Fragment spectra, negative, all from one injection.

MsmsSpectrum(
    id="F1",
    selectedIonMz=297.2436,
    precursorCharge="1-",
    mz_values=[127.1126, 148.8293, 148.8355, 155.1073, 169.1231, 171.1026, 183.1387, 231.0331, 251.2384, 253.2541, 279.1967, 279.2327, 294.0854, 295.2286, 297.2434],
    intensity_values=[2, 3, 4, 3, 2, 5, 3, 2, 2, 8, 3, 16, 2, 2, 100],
    assignment=["C8H15O-", "", "", "C9H15O2-", "C10H17O2-", "C9H15O3-", "C11H19O2-", "", "C17H31O-", "C17H33O-", "", "C18H31O2-", "", "", "precursor"]
)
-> Composition C18H33O3-; not identified further. Class: Fatty Acyls. It comes off at 14.6 min. Collision energy 30.

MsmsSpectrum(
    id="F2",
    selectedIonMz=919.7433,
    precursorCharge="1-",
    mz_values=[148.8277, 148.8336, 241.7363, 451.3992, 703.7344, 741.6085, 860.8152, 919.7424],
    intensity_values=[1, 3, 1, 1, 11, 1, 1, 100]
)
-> Unknown. It comes off at 14.7 min. Collision energy 30.

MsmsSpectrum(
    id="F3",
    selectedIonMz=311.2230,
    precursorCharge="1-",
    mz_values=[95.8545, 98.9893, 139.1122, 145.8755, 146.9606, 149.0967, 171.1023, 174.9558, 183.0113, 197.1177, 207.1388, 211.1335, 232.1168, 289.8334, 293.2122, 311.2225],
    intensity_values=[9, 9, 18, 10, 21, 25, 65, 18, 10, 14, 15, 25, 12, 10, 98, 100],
    assignment=["", "", "C9H15O-", "", "", "C10H13O-", "C9H15O3-", "", "", "C11H17O3-", "C13H19O2-", "C12H19O3-", "", "", "C18H29O3-", "precursor"]
)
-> Composition C18H31O4-; not identified further. It comes off at 14.9 min. Collision energy 30.

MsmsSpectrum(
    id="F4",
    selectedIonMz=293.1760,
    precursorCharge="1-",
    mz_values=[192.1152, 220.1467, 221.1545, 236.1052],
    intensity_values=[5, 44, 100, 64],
    assignment=["", "C14H20O2-•", "C14H21O2-", "C13H16O4-•"]
)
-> Level 4: C17H25O4-. It comes off at 15.0 min. Collision energy 30.

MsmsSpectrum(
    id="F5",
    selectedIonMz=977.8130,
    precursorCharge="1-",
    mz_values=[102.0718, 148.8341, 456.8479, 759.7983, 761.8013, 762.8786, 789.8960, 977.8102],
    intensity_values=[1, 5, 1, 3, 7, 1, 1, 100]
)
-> Unknown. It comes off at 15.1 min. Collision energy 30.

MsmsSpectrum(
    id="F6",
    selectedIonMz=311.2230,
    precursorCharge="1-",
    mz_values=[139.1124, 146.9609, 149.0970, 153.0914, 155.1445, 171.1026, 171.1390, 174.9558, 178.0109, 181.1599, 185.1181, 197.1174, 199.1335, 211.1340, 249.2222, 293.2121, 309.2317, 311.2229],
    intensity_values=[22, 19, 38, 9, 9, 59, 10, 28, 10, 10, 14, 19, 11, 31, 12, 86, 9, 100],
    assignment=["C9H15O-", "", "C10H13O-", "C9H13O2-", "C10H19O-", "C9H15O3-", "C10H19O2-", "", "", "C12H21O-", "C10H17O3-", "C11H17O3-", "C11H19O3-", "C12H19O3-", "C17H29O-", "C18H29O3-", "", "precursor"]
)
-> Composition C18H31O4-; not identified further. It comes off at 15.3 min. Collision energy 30.

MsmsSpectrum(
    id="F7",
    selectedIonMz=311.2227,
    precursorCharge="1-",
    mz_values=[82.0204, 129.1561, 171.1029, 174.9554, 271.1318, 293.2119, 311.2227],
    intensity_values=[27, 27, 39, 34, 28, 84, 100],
    assignment=["", "", "C9H15O3-", "", "", "C18H29O3-", "precursor"]
)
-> Composition C18H31O4-; not identified further. It comes off at 15.3 min. Collision energy 30.

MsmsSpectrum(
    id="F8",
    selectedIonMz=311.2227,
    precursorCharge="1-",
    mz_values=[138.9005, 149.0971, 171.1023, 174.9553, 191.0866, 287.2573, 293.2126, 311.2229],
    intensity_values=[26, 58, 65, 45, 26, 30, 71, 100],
    assignment=["", "C10H13O-", "C9H15O3-", "", "", "", "C18H29O3-", "precursor"]
)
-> Composition C18H31O4-; not identified further. It comes off at 15.5 min. Collision energy 30.

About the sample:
Sample origin: Helicoverpa armigera
Acquired on: Thermo Fusion Tribrid Orbitrap
Study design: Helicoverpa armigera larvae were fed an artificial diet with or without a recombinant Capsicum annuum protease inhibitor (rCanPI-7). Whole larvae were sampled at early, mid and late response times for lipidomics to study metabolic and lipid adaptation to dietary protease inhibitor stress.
Treatment: artificial diet (control)
Material: whole larvae
Medium: artificial diet
Method: negative mode
Time: early response (0.5-6 h)
Study: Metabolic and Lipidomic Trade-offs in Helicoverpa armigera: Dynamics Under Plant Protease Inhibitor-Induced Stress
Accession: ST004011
